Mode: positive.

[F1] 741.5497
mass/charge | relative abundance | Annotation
184.0720 | 2 | 
558.4863 | 12 | 
682.4785 | 23 | C36H70NNaO7P+ (C3H9N lost)
723.5673 | 1 | 
730.5386 | 6 | 
741.5510 | 100 | C39H79N2NaO7P+ precursor
ID: Likely formula C39H79N2O7P ([M+Na]+, ion C39H79N2NaO7P+). tR 5.6 min.

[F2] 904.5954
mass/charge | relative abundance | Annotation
341.3059 | 5 | C21H41O3+
627.5375 | 100 | 
887.5682 | 19 | C47H84O13P+ (NH3 lost)
904.5917 | 22 | C47H87NO13P+ precursor
ID: The ion is C47H87NO13P+. Class: Glycerophospholipids. tR 5.9 min.

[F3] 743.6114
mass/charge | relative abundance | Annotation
184.0727 | 30 | C5H15NO4P+
600.5101 | 2 | C35H71NO4P+
601.5132 | 2 | 
602.5102 | 11 | 
743.6065 | 100 | C42H84N2O6P+ precursor
ID: sphingomyelin; SM 37:2;O2; C42H83N2O6P; [M+H]+. Only the total of carbons and double bonds is known. tR 6.4 min.

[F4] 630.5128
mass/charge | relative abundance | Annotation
161.1326 | 3 | C12H17+
241.1953 | 3 | C18H25+
257.1961 | 3 | 
259.2058 | 4 | C18H27O+
333.2424 | 17 | C21H33O3+
335.2610 | 15 | C24H33N+•
337.2748 | 55 | C21H37O3+
339.3035 | 3 | C25H39+
595.4542 | 3 | 
595.4747 | 13 | C39H63O4+ (H2O + NH3 lost)
613.4857 | 46 | C39H65O5+ (NH3 lost)
630.5116 | 100 | C39H68NO5+ precursor
ID: The ion is C39H68NO5+. tR 6.6 min.

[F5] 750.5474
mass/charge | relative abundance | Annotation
361.2749 | 3 | C23H37O3+
364.2617 | 5 | 
387.2890 | 13 | C25H39O3+
609.5247 | 62 | C41H69O3+
750.5458 | 100 | C43H77NO7P+ precursor
ID: The ion is C43H77NO7P+. tR 6.7 min.

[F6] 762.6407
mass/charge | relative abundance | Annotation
124.9999 | 8 | C2H6O4P+
184.0727 | 100 | C5H15NO4P+
185.0755 | 58 | 
186.0773 | 35 | 
760.1620 | 15 | 
ID: [M+H]+ of PC O-35:0, C43H88NO7P (rule-based lipid annotation). tR 6.7 min.

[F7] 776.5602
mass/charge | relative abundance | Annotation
184.0732 | 27 | C5H15NO4P+
185.0749 | 8 | 
292.3051 | 5 | 
361.2774 | 15 | C26H35N+•
387.2899 | 100 | C25H39O3+
390.2770 | 51 | 
416.2951 | 14 | 
464.3117 | 5 | C23H47NO6P+
510.2981 | 9 | C27H45NO6P+
635.5419 | 76 | C43H71O3+
758.5565 | 7 | 
ID: The ion is C45H79NO7P+. tR 6.8 min.

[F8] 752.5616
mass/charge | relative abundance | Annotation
363.2890 | 14 | C23H39O3+
364.2612 | 4 | C18H39NO4P+
389.3085 | 9 | C28H39N+•
390.2773 | 7 | 
486.3021 | 1 | 
603.5371 | 2 | C39H71O4+
611.5371 | 27 | C41H71O3+
734.5667 | 2 | 
752.5609 | 100 | C43H79NO7P+ precursor
ID: Likely formula C43H78NO7P ([M+H]+, ion C43H79NO7P+). Class: Glycerophospholipids. tR 7.0 min.

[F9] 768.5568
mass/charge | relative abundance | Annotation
341.3058 | 10 | C21H41O3+
627.5356 | 100 | C41H71O4+
768.5588 | 81 | C43H79NO8P+ precursor
ID: The ion is C43H79NO8P+. tR 7.0 min.

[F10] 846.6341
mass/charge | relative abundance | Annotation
184.0733 | 12 | C5H15NO4P+
746.6038 | 1 | 
787.5304 | 1 | 
787.6042 | 2 | C48H84O6P+ (C2H5NO lost)
788.6112 | 15 | C48H85O6P+•
834.5869 | 1 | 
834.6261 | 1 | 
846.6431 | 100 | C50H89NO7P+ precursor
ID: Level 3: PC O-42:7 | C50H88NO7P | [M+H]+. Only the total of carbons and double bonds is known. tR 7.1 min.

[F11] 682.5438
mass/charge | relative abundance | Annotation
293.2282 | 4 | C22H29+
311.2365 | 3 | C22H31O+
335.2604 | 2 | 
337.2746 | 43 | C21H37O3+
361.2743 | 10 | C23H37O3+
385.2771 | 11 | 
647.5101 | 8 | 
665.5114 | 18 | C43H69O5+ (NH3 lost)
682.5377 | 100 | C43H72NO5+ precursor
ID: Ion formula probably C43H72NO5+. tR 7.1 min.

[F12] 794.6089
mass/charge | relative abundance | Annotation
184.0734 | 18 | C5H15NO4P+
653.5519 | 31 | 
794.6026 | 100 | C46H85NO7P+ precursor
ID: Lipid: PC O-38:5 (C46H84NO7P, [M+H]+). Sum composition; the individual chains are not resolved. tR 7.2 min.

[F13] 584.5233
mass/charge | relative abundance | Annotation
285.2429 | 7 | C17H33O3+
311.2588 | 17 | C19H35O3+
313.2748 | 22 | C19H37O3+
339.2908 | 5 | C21H39O3+
549.4899 | 100 | C35H65O4+ (H2O + NH3 lost)
567.5009 | 6 | C35H67O5+ (NH3 lost)
584.5265 | 29 | C35H70NO5+ precursor
ID: Head-group and chain ions give diacylglycerol: DG 16:0_16:1, C35H66O5, [M+NH4]+. tR 7.5 min.

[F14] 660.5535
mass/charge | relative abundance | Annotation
287.2354 | 4 | C20H31O+
289.2570 | 2 | 
311.2598 | 6 | C19H35O3+
337.2746 | 28 | C21H37O3+
339.2888 | 26 | C21H39O3+
361.2727 | 9 | C23H37O3+
363.2900 | 12 | C23H39O3+
365.3067 | 3 | C23H41O3+
389.3035 | 5 | C25H41O3+
625.5197 | 36 | C41H69O4+ (H2O + NH3 lost)
643.5369 | 60 | 
660.5589 | 100 | C41H74NO5+ precursor
ID: Level 3: DG 38:5 | C41H70O5 | [M+NH4]+. tR 7.5 min.

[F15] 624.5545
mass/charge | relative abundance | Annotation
325.2719 | 20 | C20H37O3+
327.2917 | 35 | C23H37N+•
337.2754 | 24 | C21H37O3+
339.2915 | 24 | 
589.5202 | 100 | C38H69O4+ (H2O + NH3 lost)
606.6263 | 5 | 
607.5289 | 5 | C38H71O5+ (NH3 lost)
ID: The ion is C38H74NO5+. tR 7.8 min.

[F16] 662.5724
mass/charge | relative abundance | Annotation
247.2410 | 4 | C18H31+
289.2541 | 8 | C20H33O+
313.2719 | 22 | C19H37O3+
315.2643 | 5 | 
337.2774 | 15 | C24H35N+•
339.2896 | 52 | C21H39O3+
363.2932 | 22 | C26H37N+•
365.3074 | 6 | C23H41O3+
389.3063 | 10 | C25H41O3+
627.5358 | 64 | C41H71O4+ (H2O + NH3 lost)
644.6040 | 5 | 
645.5463 | 65 | C41H73O5+ (NH3 lost)
660.4484 | 5 | 
662.5745 | 100 | C41H76NO5+ precursor
ID: The ion is C41H76NO5+. tR 7.9 min.

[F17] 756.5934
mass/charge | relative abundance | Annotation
184.0733 | 2 | C5H15NO4P+
335.3339 | 2 | 
337.2761 | 27 | 
420.3244 | 14 | C22H47NO4P+
460.2847 | 2 | C23H43NO6P+
615.5694 | 8 | C41H75O3+
756.5908 | 100 | C43H83NO7P+ precursor
ID: The ion is C43H83NO7P+. tR 7.9 min.

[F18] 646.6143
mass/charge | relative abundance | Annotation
262.2531 | 21 | C18H32N+
264.2691 | 18 | C18H34N+
610.5952 | 12 | C42H76NO+ (2 H2O lost)
628.6058 | 100 | C42H78NO2+ (H2O lost)
646.6142 | 39 | C42H80NO3+ precursor
ID: The ion is C42H80NO3+. tR 8.1 min.

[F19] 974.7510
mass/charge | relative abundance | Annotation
264.2693 | 8 | C18H34N+
614.6301 | 8 | 
632.6358 | 48 | C42H82NO2+
650.6442 | 10 | C42H84NO3+
956.7433 | 65 | C54H102NO12+ (H2O lost)
974.7585 | 100 | C54H104NO13+ precursor
ID: Level 4: C54H103NO13 | [M+H]+. tR 8.1 min.

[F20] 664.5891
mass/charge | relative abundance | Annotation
337.2752 | 14 | C21H37O3+
339.2896 | 22 | C21H39O3+
365.3050 | 16 | C23H41O3+
367.3215 | 16 | C23H43O3+
440.2060 | 10 | 
495.2690 | 13 | 
496.2685 | 30 | 
552.3348 | 38 | 
608.3975 | 48 | 
628.6080 | 15 | 
629.5491 | 86 | C41H73O4+ (H2O + NH3 lost)
646.6160 | 52 | 
647.5585 | 19 | C41H75O5+ (NH3 lost)
664.5936 | 100 | C41H78NO5+ precursor
ID: DG 38:3, C41H74O5, [M+NH4]+; diacylglycerol by its class-specific fragments. tR 8.2 min.

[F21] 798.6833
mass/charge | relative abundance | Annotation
149.0238 | 7 | C8H5O3+
184.0740 | 12 | C9H12O4+•
250.2518 | 9 | C17H32N+
264.2672 | 16 | C18H34N+
279.1589 | 4 | C16H23O4+
391.2831 | 36 | C24H39O4+
600.6163 | 11 | 
602.6305 | 5 | 
618.6225 | 43 | 
636.6234 | 8 | 
739.4518 | 8 | 
739.5693 | 15 | 
780.6741 | 100 | C47H90NO7+ (H2O lost)
ID: Likely formula C47H91NO8 ([M+H]+, ion C47H92NO8+). tR 8.2 min.

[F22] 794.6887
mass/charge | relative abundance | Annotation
132.1383 | 1 | C7H18NO+
184.0735 | 2 | C9H12O4+•
252.2691 | 1 | C17H34N+
264.2697 | 10 | C18H34N+
282.2802 | 1 | C18H36NO+
368.3938 | 1 | 
444.3324 | 1 | C24H46NO6+
614.6245 | 5 | C42H80NO+
616.6357 | 1 | C42H82NO+
632.6324 | 2 | C42H82NO2+
735.4971 | 1 | 
794.6887 | 100 | C48H92NO7+ precursor
ID: Likely formula C48H93NO8 ([M+H-H2O]+, ion C48H92NO7+). Class: Sphingolipids. tR 8.4 min.

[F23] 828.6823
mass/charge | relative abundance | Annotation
184.0727 | 11 | C5H15NO4P+
645.4973 | 1 | 
768.5759 | 1 | 
769.4765 | 2 | 
810.7195 | 1 | 
828.6876 | 100 | C48H95NO7P+ precursor
ID: Lipid: PC O-40:2 (C48H94NO7P, [M+H]+). tR 8.5 min.

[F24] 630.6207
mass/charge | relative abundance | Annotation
250.2522 | 1 | C17H32N+
252.2687 | 1 | C17H34N+
262.2527 | 18 | C18H32N+
264.2677 | 14 | C18H34N+
280.2608 | 3 | 
282.2786 | 2 | C18H36NO+
600.5943 | 1 | 
612.6083 | 8 | C42H78NO+ (H2O lost)
630.6179 | 100 | 
ID: The ion is C42H80NO2+. tR 8.5 min.

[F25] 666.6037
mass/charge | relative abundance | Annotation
59.0631 | 5 | 
339.2887 | 43 | C21H39O3+
341.2998 | 9 | 
365.3108 | 6 | 
367.3232 | 46 | 
369.3389 | 8 | 
393.3336 | 6 | 
554.3415 | 5 | 
631.5672 | 100 | C41H75O4+ (H2O + NH3 lost)
648.6147 | 8 | 
648.6479 | 5 | 
649.5804 | 16 | C41H77O5+ (NH3 lost)
ID: Fragments are those of a diacylglycerol. Mass fits DG 18:1_20:1, C41H76O5, as [M+NH4]+. Chain lengths come from the fragments; sn-positions and double-bond positions are open. tR 8.5 min.

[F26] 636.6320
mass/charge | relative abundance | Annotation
250.2530 | 16 | C17H32N+
264.2679 | 23 | C18H34N+
600.6116 | 10 | C41H78NO+ (2 H2O lost)
618.6208 | 100 | C41H80NO2+ (H2O lost)
636.6290 | 29 | C41H82NO3+ precursor
ID: The ion is C41H82NO3+. tR 8.7 min.

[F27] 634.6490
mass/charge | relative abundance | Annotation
266.2849 | 19 | C18H36N+
284.2945 | 4 | C18H38NO+
368.3893 | 8 | C24H50NO+
616.6414 | 29 | C42H82NO+ (H2O lost)
634.6522 | 100 | C42H84NO2+ precursor
ID: The ion is C42H84NO2+. tR 9.0 min.

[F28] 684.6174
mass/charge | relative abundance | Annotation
383.3171 | 5 | C23H43O4+
411.3480 | 30 | C25H47O4+
439.3810 | 22 | C27H51O4+
467.4117 | 32 | C29H55O4+
495.4422 | 8 | C31H59O4+
523.4733 | 11 | C33H63O4+
551.5062 | 15 | 
667.6008 | 1 | 
684.6183 | 100 | C41H82NO6+ precursor
ID: The ion is C41H82NO6+. Class: Glycerolipids. tR 9.1 min.

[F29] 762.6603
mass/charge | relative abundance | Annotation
463.3803 | 7 | C29H51O4+
465.3947 | 15 | C29H53O4+
467.4112 | 4 | C29H55O4+
489.3957 | 4 | C31H53O4+
491.4103 | 8 | C31H55O4+
517.4271 | 5 | C33H57O4+
545.4575 | 5 | C35H61O4+
547.4744 | 9 | C35H63O4+
573.4893 | 7 | C37H65O4+
575.5067 | 4 | C37H67O4+
601.5202 | 7 | C39H69O4+
680.6204 | 14 | C42H82NO5+ (C5H6O lost)
745.6368 | 3 | C47H85O6+ (NH3 lost)
762.6598 | 100 | C47H88NO6+ precursor
ID: The ion is C47H88NO6+. tR 9.3 min.

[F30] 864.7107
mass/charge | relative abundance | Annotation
519.4391 | 2 | C33H59O4+
543.4406 | 4 | C35H59O4+
545.4604 | 4 | C38H59NO+•
551.5015 | 2 | C35H67O4+
565.4855 | 15 | 
567.4435 | 3 | C37H59O4+
569.4598 | 4 | C37H61O4+
571.4794 | 2 | 
577.5197 | 9 | C37H69O4+
591.5001 | 15 | C37H67O5+
597.4884 | 6 | C39H65O4+
599.5082 | 3 | 
847.6933 | 9 | 
864.7187 | 100 | 
ID: Precursor ion composition C55H94NO6+; no structure assigned. tR 9.4 min.

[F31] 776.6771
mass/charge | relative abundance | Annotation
477.3934 | 5 | C30H53O4+
479.4117 | 7 | C30H55O4+
503.4128 | 4 | C32H55O4+
505.4278 | 7 | C32H57O4+
517.4221 | 3 | C33H57O4+
519.4410 | 4 | C33H59O4+
522.5325 | 6 | 
535.4716 | 2 | C34H63O4+
561.4819 | 7 | 
575.5048 | 18 | C37H67O4+
589.5231 | 3 | 
758.7417 | 6 | 
759.6442 | 3 | 
776.6778 | 100 | C48H90NO6+ precursor
ID: Lipid: TG 45:3 (C48H86O6, [M+NH4]+). tR 9.5 min.

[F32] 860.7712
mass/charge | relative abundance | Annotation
549.4888 | 100 | C35H65O4+
575.5060 | 6 | C37H67O4+
843.7079 | 19 | 
ID: Likely formula C54H98O6 ([M+NH4]+, ion C54H102NO6+). Class: Glycerolipids. tR 9.6 min.

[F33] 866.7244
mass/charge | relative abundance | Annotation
311.2581 | 2 | C19H35O3+
337.2729 | 2 | C21H37O3+
545.4584 | 8 | C35H61O4+
547.4740 | 8 | C35H63O4+
569.4594 | 11 | C37H61O4+
571.4735 | 16 | C37H63O4+
573.4908 | 14 | 
593.4559 | 3 | C39H61O4+
595.4741 | 12 | C39H63O4+
597.4908 | 5 | C39H65O4+
599.5055 | 9 | C39H67O4+
831.6874 | 2 | C55H91O5+ (H2O + NH3 lost)
849.7014 | 18 | C55H93O6+ (NH3 lost)
866.7249 | 100 | C55H96NO6+ precursor
ID: The ion is C55H96NO6+. Class: Glycerolipids. tR 9.6 min.

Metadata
Source: Homo sapiens
Method: reversed-phase LC-MS positive mode QTOF
Clinical group: diabetic
Material: plasma
Neuropathy: present
Study: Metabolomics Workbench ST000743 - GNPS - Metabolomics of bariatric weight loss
